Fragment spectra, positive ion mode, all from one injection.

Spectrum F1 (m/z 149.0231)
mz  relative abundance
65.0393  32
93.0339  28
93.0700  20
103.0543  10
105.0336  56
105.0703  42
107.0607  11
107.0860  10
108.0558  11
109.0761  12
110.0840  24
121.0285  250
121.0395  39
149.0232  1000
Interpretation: Ion formula C8H5O3+; adduct and structure open. Possibly formed in the source. (p = 1.00). Eluted at 449 s.
Annotated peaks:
- 149.0232 = precursor
- 121.0285 = C7H5O2+ (CO lost)
- 105.0336 = C7H5O+ (CO2 lost)
- 93.0339 = C6H5O+ (C2O2 lost)
- 65.0393 = C5H5+ (C3O3 lost)

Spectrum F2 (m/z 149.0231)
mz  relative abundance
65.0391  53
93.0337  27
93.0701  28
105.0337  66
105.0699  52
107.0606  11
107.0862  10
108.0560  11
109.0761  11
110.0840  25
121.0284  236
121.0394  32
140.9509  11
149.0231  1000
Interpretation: Ion formula C8H5O3+; adduct and structure open. Possibly formed in the source. (p = 1.00). Eluted at 459 s.
Annotated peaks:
- 149.0231 = precursor
- 121.0284 = C7H5O2+ (CO lost)
- 105.0337 = C7H5O+ (CO2 lost)
- 93.0337 = C6H5O+ (C2O2 lost)
- 65.0391 = C5H5+ (C3O3 lost)

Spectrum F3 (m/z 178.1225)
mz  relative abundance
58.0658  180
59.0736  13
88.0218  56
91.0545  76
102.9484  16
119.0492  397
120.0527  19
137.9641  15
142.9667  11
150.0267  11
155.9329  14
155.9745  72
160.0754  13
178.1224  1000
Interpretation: Ion formula C11H16NO+; adduct and structure open. (p = 1.00). Eluted at 464 s.
Structure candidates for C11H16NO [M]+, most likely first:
- trimethyl(phenacyl)azanium, C[N+](C)(C)CC(=O)c1ccccc1: 23%
- (3-formylphenyl)methyl-trimethylazanium, C[N+](C)(C)Cc1cccc(C=O)c1: 18%
- (2-formylphenyl)methyl-trimethylazanium, C[N+](C)(C)Cc1ccccc1C=O: 17%
- (4-formylphenyl)methyl-trimethylazanium, C[N+](C)(C)Cc1ccc(C=O)cc1: 4%
- none of these: 38%
Annotated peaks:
- 178.1224 = precursor
- 119.0492 = C8H7O+ (C3H9N lost)
- 91.0545 = C7H7+ (C4H9NO lost)
- 58.0658 = C3H8N+

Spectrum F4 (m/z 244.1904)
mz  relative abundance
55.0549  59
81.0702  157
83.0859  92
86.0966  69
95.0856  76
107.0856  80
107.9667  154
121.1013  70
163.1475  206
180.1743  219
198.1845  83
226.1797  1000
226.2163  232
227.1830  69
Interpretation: C13H26NO3+; most likely C13H25NO3 as [M+H]+. No structure assigned. Class: Fatty Acyls. (p = 0.94). Eluted at 457 s.
Structure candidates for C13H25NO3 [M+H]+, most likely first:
- 13-amino-13-oxotridecanoic acid, NC(=O)CCCCCCCCCCCC(=O)O (in silico): 21%
- none of these: 79%
Annotated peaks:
- 226.1797 = C13H24NO2+ (H2O lost)
- 180.1743 = C12H22N+ (CH2O2 + H2O lost)
- 163.1475 = C12H19+ (CH7NO3 lost)
- 121.1013 = C9H13+
- 107.0856 = C8H11+
- 95.0856 = C7H11+
- 86.0966 = C5H12N+
- 83.0859 = C6H11+
- 81.0702 = C6H9+
- 55.0549 = C4H7+

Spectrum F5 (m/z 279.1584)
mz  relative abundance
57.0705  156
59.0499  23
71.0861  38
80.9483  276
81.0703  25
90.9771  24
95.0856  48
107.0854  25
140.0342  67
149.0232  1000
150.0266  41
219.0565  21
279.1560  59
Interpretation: C16H23O4+; most likely C16H22O4 as [M+H]+. No structure assigned. Class: Benzene and substituted derivatives. (p = 0.94). Eluted at 467 s.
Structure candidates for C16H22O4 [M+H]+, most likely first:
- Dibutyl phthalate, CCCCOC(=O)c1ccccc1C(=O)OCCCC: 13%
- Diisobutyl phthalate, CC(C)COC(=O)c1ccccc1C(=O)OCC(C)C: 5%
- O=C1CCC2(CC1)OOC1(O2)C2CC3CC(C2)CC1C3: 4%
- MEHP, CCCCC(CC)COC(=O)c1ccccc1C(=O)O: 3%
- none of these: 75%
Annotated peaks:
- 149.0232 = C8H5O3+
- 95.0856 = C7H11+
- 57.0705 = C4H9+

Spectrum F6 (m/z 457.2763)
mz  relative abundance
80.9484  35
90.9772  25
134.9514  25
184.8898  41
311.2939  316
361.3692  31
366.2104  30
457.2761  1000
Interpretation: Not annotated. Eluted at 467 s.

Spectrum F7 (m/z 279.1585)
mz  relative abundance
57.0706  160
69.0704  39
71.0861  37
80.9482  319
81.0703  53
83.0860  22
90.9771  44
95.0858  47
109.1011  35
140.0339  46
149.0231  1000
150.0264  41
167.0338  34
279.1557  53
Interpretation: C16H23O4+; most likely C16H22O4 as [M+H]+. No structure assigned. Class: Benzene and substituted derivatives. (p = 0.94). Eluted at 456 s.
Structure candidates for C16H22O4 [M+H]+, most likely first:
- Dibutyl phthalate, CCCCOC(=O)c1ccccc1C(=O)OCCCC: 13%
- Diisobutyl phthalate, CC(C)COC(=O)c1ccccc1C(=O)OCC(C)C: 5%
- O=C1CCC2(CC1)OOC1(O2)C2CC3CC(C2)CC1C3: 4%
- MEHP, CCCCC(CC)COC(=O)c1ccccc1C(=O)O: 3%
- none of these: 75%
Annotated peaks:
- 149.0231 = C8H5O3+
- 95.0858 = C7H11+
- 81.0703 = C6H9+
- 57.0706 = C4H9+

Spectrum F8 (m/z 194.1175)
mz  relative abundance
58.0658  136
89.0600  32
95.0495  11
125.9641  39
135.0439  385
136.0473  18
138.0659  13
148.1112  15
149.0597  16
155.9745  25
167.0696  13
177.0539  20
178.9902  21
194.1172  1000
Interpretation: Ion formula C11H16NO2+; adduct and structure open. (p = 0.97). Eluted at 446 s.
Annotated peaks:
- 194.1172 = precursor
- 149.0597 = C9H9O2+ (C2H7N lost)
- 135.0439 = C8H7O2+ (C3H9N lost)
- 58.0658 = C3H8N+

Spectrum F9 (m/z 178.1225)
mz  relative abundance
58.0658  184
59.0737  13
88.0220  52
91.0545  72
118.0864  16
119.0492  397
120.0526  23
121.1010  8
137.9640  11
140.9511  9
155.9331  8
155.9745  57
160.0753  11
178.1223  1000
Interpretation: Ion formula C11H16NO+; adduct and structure open. (p = 1.00). Eluted at 454 s.
Structure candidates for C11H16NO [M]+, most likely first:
- (3-formylphenyl)methyl-trimethylazanium, C[N+](C)(C)Cc1cccc(C=O)c1: 34%
- (2-formylphenyl)methyl-trimethylazanium, C[N+](C)(C)Cc1ccccc1C=O: 27%
- trimethyl(phenacyl)azanium, C[N+](C)(C)CC(=O)c1ccccc1: 16%
- (4-formylphenyl)methyl-trimethylazanium, C[N+](C)(C)Cc1ccc(C=O)cc1: 4%
- none of these: 19%
Annotated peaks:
- 178.1223 = precursor
- 119.0492 = C8H7O+ (C3H9N lost)
- 91.0545 = C7H7+ (C4H9NO lost)
- 58.0658 = C3H8N+

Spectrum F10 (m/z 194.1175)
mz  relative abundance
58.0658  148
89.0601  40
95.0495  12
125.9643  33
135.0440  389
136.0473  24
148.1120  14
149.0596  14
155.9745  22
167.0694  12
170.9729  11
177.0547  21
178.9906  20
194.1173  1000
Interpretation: Ion formula C11H16NO2+; adduct and structure open. (p = 0.97). Eluted at 436 s.
Annotated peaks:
- 194.1173 = precursor
- 135.0440 = C8H7O2+ (C3H9N lost)
- 58.0658 = C3H8N+

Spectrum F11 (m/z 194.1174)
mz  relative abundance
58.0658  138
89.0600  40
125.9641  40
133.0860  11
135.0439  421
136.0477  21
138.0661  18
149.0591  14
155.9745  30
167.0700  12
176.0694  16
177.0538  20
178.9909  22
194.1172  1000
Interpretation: Ion formula C11H16NO2+; adduct and structure open. (p = 0.97). Eluted at 457 s.
Annotated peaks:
- 194.1172 = precursor
- 135.0439 = C8H7O2+ (C3H9N lost)
- 58.0658 = C3H8N+

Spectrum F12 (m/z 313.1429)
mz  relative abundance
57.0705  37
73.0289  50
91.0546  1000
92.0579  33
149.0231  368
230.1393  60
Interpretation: Ion formula C19H21O4+; adduct and structure open. Class: Benzene and substituted derivatives. (p = 1.00). Eluted at 463 s.
Annotated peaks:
- 149.0231 = C8H5O3+
- 91.0546 = C7H7+
- 73.0289 = C3H5O2+

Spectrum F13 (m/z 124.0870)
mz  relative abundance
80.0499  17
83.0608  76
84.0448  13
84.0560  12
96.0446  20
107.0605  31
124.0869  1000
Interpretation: Ion formula C6H10N3+; adduct and structure open. (p = 1.00). Eluted at 452 s.
Annotated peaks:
- 124.0869 = precursor
- 107.0605 = C6H7N2+ (NH3 lost)
- 84.0560 = C3H6N3+ (C3H4 lost)
- 83.0608 = C4H7N2+ (C2H3N lost)
- 80.0499 = C5H6N+ (CH4N2 lost)

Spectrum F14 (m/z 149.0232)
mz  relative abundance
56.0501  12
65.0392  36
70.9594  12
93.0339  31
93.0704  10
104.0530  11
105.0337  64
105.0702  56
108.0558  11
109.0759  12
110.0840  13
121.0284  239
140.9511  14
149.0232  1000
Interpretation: Ion formula C8H5O3+; adduct and structure open. Possibly formed in the source. (p = 1.00). Eluted at 470 s.
Annotated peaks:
- 149.0232 = precursor
- 121.0284 = C7H5O2+ (CO lost)
- 105.0337 = C7H5O+ (CO2 lost)
- 93.0339 = C6H5O+ (C2O2 lost)
- 65.0392 = C5H5+ (C3O3 lost)

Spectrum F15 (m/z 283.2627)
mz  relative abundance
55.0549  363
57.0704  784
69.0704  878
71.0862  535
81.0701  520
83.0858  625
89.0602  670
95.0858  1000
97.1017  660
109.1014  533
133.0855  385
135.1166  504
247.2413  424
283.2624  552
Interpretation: C18H35O2+; most likely C18H34O2 as [M+H]+. No structure assigned. (p = 0.81). Eluted at 458 s.
Annotated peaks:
- 283.2624 = precursor
- 247.2413 = C18H31+ (2 H2O lost)
- 135.1166 = C10H15+
- 109.1014 = C8H13+
- 97.1017 = C7H13+
- 95.0858 = C7H11+
- 83.0858 = C6H11+
- 81.0701 = C6H9+
- 71.0862 = C5H11+
- 69.0704 = C5H9+
- 57.0704 = C4H9+
- 55.0549 = C4H7+

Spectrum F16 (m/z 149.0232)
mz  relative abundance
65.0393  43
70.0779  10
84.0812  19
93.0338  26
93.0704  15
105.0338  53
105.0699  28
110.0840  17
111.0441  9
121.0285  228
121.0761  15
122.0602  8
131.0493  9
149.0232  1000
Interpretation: Ion formula C8H5O3+; adduct and structure open. Possibly formed in the source. (p = 1.00). Eluted at 438 s.
Annotated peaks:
- 149.0232 = precursor
- 121.0285 = C7H5O2+ (CO lost)
- 105.0338 = C7H5O+ (CO2 lost)
- 93.0338 = C6H5O+ (C2O2 lost)
- 65.0393 = C5H5+ (C3O3 lost)

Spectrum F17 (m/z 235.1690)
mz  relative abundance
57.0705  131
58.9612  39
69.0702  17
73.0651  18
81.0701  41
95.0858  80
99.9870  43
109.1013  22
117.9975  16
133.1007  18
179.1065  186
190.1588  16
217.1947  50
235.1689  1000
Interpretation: C15H23O2+; most likely C15H22O2 as [M+H]+. No structure assigned. (p = 0.90). Eluted at 444 s.
Structure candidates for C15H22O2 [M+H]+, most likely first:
- 3,5-Ditert-butyl-4-hydroxybenzaldehyde, CC(C)(C)c1cc(C=O)cc(C(C)(C)C)c1O: 15%
- 3,5-Di-tert-butylbenzoic acid, CC(C)(C)c1cc(C(=O)O)cc(C(C)(C)C)c1: 4%
- none of these: 81%
Annotated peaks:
- 235.1689 = precursor
- 179.1065 = C11H15O2+ (C4H8 lost)
- 133.1007 = C10H13+
- 109.1013 = C8H13+
- 95.0858 = C7H11+
- 81.0701 = C6H9+
- 73.0651 = C4H9O+
- 69.0702 = C5H9+
- 57.0705 = C4H9+

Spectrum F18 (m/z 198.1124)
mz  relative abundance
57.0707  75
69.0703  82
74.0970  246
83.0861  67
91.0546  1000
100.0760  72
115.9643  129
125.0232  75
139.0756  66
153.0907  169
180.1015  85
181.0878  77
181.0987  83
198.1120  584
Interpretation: Ion formula C10H16NO3+; adduct and structure open. (p = 1.00). Eluted at 435 s.
Annotated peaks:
- 198.1120 = precursor
- 180.1015 = C10H14NO2+ (H2O lost)
- 153.0907 = C9H13O2+ (CH3NO lost)
- 139.0756 = C8H11O2+ (C2H5NO lost)
- 125.0232 = C6H5O3+ (C4H11N lost)
- 100.0760 = C5H10NO+ (C5H6O2 lost)
- 91.0546 = C7H7+
- 83.0861 = C6H11+
- 74.0970 = C4H12N+
- 69.0703 = C5H9+
- 57.0707 = C4H9+

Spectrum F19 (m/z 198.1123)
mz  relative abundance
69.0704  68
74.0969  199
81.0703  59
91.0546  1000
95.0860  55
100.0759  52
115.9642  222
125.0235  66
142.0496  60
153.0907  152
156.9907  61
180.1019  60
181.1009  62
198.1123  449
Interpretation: Ion formula C10H16NO3+; adduct and structure open. (p = 1.00). Eluted at 467 s.
Annotated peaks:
- 198.1123 = precursor
- 180.1019 = C10H14NO2+ (H2O lost)
- 153.0907 = C9H13O2+ (CH3NO lost)
- 142.0496 = C6H8NO3+ (C4H8 lost)
- 125.0235 = C6H5O3+ (C4H11N lost)
- 100.0759 = C5H10NO+ (C5H6O2 lost)
- 95.0860 = C7H11+
- 91.0546 = C7H7+
- 81.0703 = C6H9+
- 74.0969 = C4H12N+
- 69.0704 = C5H9+

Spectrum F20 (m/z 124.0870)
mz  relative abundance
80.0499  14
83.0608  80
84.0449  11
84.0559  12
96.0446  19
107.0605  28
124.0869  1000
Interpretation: Ion formula C6H10N3+; adduct and structure open. (p = 1.00). Eluted at 463 s.
Annotated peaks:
- 124.0869 = precursor
- 107.0605 = C6H7N2+ (NH3 lost)
- 84.0559 = C3H6N3+ (C3H4 lost)
- 83.0608 = C4H7N2+ (C2H3N lost)
- 80.0499 = C5H6N+ (CH4N2 lost)

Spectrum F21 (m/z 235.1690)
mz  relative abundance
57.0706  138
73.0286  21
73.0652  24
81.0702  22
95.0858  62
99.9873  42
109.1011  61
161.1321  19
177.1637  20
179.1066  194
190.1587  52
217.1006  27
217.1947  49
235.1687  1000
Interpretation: C15H23O2+; most likely C15H22O2 as [M+H]+. No structure assigned. (p = 0.94). Eluted at 466 s.
Structure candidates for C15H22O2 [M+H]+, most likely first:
- 3,5-Ditert-butyl-4-hydroxybenzaldehyde, CC(C)(C)c1cc(C=O)cc(C(C)(C)C)c1O: 12%
- 3,5-Di-tert-butylsalicylaldehyde, CC(C)(C)c1cc(C=O)c(O)c(C(C)(C)C)c1: 12%
- 3,5-Di-tert-butylbenzoic acid, CC(C)(C)c1cc(C(=O)O)cc(C(C)(C)C)c1: 4%
- none of these: 72%
Annotated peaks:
- 235.1687 = precursor
- 179.1066 = C11H15O2+ (C4H8 lost)
- 177.1637 = C13H21+ (C2H2O2 lost)
- 161.1321 = C12H17+ (C3H6O2 lost)
- 109.1011 = C8H13+
- 95.0858 = C7H11+
- 81.0702 = C6H9+
- 73.0652 = C4H9O+
- 73.0286 = C3H5O2+
- 57.0706 = C4H9+

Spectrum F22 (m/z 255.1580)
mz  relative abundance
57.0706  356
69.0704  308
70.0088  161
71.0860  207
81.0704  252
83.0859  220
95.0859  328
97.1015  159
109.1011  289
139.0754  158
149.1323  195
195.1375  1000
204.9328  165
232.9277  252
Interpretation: Ion formula C14H23O4+; adduct and structure open. (p = 0.94). Eluted at 447 s.
Annotated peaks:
- 195.1375 = C12H19O2+ (C2H4O2 lost)
- 149.1323 = C11H17+
- 139.0754 = C8H11O2+
- 109.1011 = C8H13+
- 97.1015 = C7H13+
- 95.0859 = C7H11+
- 83.0859 = C6H11+
- 81.0704 = C6H9+
- 71.0860 = C5H11+
- 69.0704 = C5H9+
- 57.0706 = C4H9+

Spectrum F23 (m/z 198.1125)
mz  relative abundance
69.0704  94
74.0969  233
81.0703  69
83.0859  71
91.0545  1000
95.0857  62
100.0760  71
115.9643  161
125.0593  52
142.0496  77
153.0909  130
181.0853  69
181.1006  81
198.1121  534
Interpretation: Ion formula C10H16NO3+; adduct and structure open. (p = 1.00). Eluted at 446 s.
Annotated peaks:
- 198.1121 = precursor
- 181.0853 = C10H13O3+ (NH3 lost)
- 153.0909 = C9H13O2+ (CH3NO lost)
- 142.0496 = C6H8NO3+ (C4H8 lost)
- 125.0593 = C7H9O2+ (C3H7NO lost)
- 100.0760 = C5H10NO+ (C5H6O2 lost)
- 95.0857 = C7H11+
- 91.0545 = C7H7+
- 83.0859 = C6H11+
- 81.0703 = C6H9+
- 74.0969 = C4H12N+
- 69.0704 = C5H9+

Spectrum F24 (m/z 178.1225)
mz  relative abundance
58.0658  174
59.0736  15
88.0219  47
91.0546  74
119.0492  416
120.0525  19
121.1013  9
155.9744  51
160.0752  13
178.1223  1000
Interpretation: Ion formula C11H16NO+; adduct and structure open. Class: Benzene and substituted derivatives. (p = 1.00). Eluted at 444 s.
Structure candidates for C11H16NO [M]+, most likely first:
- (3-formylphenyl)methyl-trimethylazanium, C[N+](C)(C)Cc1cccc(C=O)c1: 34%
- (2-formylphenyl)methyl-trimethylazanium, C[N+](C)(C)Cc1ccccc1C=O: 27%
- trimethyl(phenacyl)azanium, C[N+](C)(C)CC(=O)c1ccccc1: 16%
- (4-formylphenyl)methyl-trimethylazanium, C[N+](C)(C)Cc1ccc(C=O)cc1: 4%
- none of these: 19%
Annotated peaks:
- 178.1223 = precursor
- 119.0492 = C8H7O+ (C3H9N lost)
- 91.0546 = C7H7+ (C4H9NO lost)
- 58.0658 = C3H8N+

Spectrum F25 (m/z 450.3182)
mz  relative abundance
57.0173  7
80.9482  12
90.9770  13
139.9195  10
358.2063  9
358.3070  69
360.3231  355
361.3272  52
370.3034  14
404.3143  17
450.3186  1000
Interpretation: Not annotated. Eluted at 458 s.

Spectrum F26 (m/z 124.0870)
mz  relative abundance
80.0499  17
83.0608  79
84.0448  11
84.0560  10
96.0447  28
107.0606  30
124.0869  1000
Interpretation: Ion formula C6H10N3+; adduct and structure open. (p = 1.00). Eluted at 442 s.
Annotated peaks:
- 124.0869 = precursor
- 107.0606 = C6H7N2+ (NH3 lost)
- 84.0560 = C3H6N3+ (C3H4 lost)
- 83.0608 = C4H7N2+ (C2H3N lost)
- 80.0499 = C5H6N+ (CH4N2 lost)

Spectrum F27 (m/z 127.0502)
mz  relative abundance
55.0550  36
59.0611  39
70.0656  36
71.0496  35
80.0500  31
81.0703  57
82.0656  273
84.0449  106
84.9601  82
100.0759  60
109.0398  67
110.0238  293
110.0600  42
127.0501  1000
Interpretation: C5H7N2O2+; most likely C5H6N2O2 as [M+H]+. No structure assigned. (p = 0.95). Eluted at 471 s.
Structure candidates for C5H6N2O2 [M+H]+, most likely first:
- Thymine, Cc1cnc(O)nc1O: 42%
- 6-methyl-1H-pyrimidine-2,4-dione, Cc1cc(=O)[nH]c(=O)[nH]1: 6%
- none of these: 52%
Annotated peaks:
- 127.0501 = precursor
- 110.0238 = C5H4NO2+ (NH3 lost)
- 109.0398 = C5H5N2O+ (H2O lost)
- 84.0449 = C4H6NO+ (HNCO lost)
- 71.0496 = C4H7O+ (CN2O lost)
- 55.0550 = C4H7+ (CN2O2 lost)

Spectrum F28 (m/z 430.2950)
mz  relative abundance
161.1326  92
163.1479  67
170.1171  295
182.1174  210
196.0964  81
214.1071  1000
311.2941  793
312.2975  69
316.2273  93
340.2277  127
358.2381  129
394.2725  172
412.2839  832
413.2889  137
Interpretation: Level 3: C26H39NO4 | [M+H]+ | CCC(C)c1c(O)c(C(=O)C2C3C(C)CC(C)CC3C=CC2C2(C)OC2C)c(O)n1C or isomer. Eluted at 472 s.
Annotated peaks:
- 412.2839 = C26H38NO3+ (H2O lost)
- 358.2381 = C22H32NO3+ (C4H8O lost)
- 340.2277 = C22H30NO2+ (C4H10O2 lost)
- 316.2273 = C20H30NO2+
- 214.1071 = C10H16NO4+
- 196.0964 = C10H14NO3+
- 182.1174 = C10H16NO2+
- 170.1171 = C9H16NO2+
- 163.1479 = C12H19+
- 161.1326 = C12H17+

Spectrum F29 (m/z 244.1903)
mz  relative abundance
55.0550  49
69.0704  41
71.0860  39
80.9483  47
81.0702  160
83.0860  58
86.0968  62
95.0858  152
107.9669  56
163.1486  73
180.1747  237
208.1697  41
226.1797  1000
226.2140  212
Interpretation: C13H26NO3+; most likely C13H25NO3 as [M+H]+. No structure assigned. (p = 0.84). Eluted at 434 s.
Structure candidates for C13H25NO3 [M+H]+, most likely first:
- CN(C)C(=O)CCCCCCCCCC(=O)O (in silico): 9%
- N-Undecanoylglycine, CCCCCCCCCCC(=O)NCC(=O)O: 4%
- 12-formamidododecanoic acid, O=CNCCCCCCCCCCCC(=O)O: 4%
- 12-(methylamino)-12-oxododecanoic acid, CNC(=O)CCCCCCCCCCC(=O)O: 3%
- none of these: 80%
Annotated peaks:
- 226.1797 = C13H24NO2+ (H2O lost)
- 208.1697 = C13H22NO+ (2 H2O lost)
- 180.1747 = C12H22N+ (CH2O2 + H2O lost)
- 163.1486 = C12H19+ (CH7NO3 lost)
- 95.0858 = C7H11+
- 86.0968 = C5H12N+
- 83.0860 = C6H11+
- 81.0702 = C6H9+
- 69.0704 = C5H9+
- 55.0550 = C4H7+

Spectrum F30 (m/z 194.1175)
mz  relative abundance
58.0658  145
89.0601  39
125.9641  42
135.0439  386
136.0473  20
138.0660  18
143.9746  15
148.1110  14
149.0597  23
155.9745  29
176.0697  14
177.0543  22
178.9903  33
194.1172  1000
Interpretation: Ion formula C11H16NO2+; adduct and structure open. (p = 0.97). Eluted at 468 s.
Annotated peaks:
- 194.1172 = precursor
- 149.0597 = C9H9O2+ (C2H7N lost)
- 135.0439 = C8H7O2+ (C3H9N lost)
- 58.0658 = C3H8N+

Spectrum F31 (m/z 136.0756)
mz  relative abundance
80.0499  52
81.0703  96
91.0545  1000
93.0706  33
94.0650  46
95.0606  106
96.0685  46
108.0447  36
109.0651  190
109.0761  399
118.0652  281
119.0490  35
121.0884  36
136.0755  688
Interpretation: Ion formula C8H10NO+; adduct and structure open. (p = 1.00). Eluted at 469 s.
Annotated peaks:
- 136.0755 = precursor
- 118.0652 = C8H8N+ (H2O lost)
- 109.0651 = C7H9O+ (HCN lost)
- 94.0650 = C6H8N+ (C2H2O lost)
- 91.0545 = C7H7+ (CH3NO lost)
- 81.0703 = C6H9+ (C2HNO lost)
- 80.0499 = C5H6N+ (C3H4O lost)

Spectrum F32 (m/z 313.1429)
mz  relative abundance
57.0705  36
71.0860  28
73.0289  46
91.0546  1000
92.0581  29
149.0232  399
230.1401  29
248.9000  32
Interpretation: Ion formula C19H21O4+; adduct and structure open. Class: Benzene and substituted derivatives. (p = 1.00). Eluted at 441 s.
Annotated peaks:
- 149.0232 = C8H5O3+
- 91.0546 = C7H7+
- 73.0289 = C3H5O2+

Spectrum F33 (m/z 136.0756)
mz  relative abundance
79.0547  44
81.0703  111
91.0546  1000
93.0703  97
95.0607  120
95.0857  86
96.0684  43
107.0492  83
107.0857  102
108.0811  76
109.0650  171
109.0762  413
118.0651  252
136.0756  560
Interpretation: Ion formula C8H10NO+; adduct and structure open. (p = 1.00). Eluted at 449 s.
Annotated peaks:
- 136.0756 = precursor
- 118.0651 = C8H8N+ (H2O lost)
- 109.0650 = C7H9O+ (HCN lost)
- 108.0811 = C7H10N+ (CO lost)
- 107.0492 = C7H7O+ (CH3N lost)
- 93.0703 = C7H9+ (HNCO lost)
- 91.0546 = C7H7+ (CH3NO lost)
- 81.0703 = C6H9+ (C2HNO lost)
- 79.0547 = C6H7+ (C2H3NO lost)

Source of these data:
Mass spectrometer: Q Exactive
Sample metadata: run type: standard; method: C18 positive ESI Q Exactive Plus
Dataset: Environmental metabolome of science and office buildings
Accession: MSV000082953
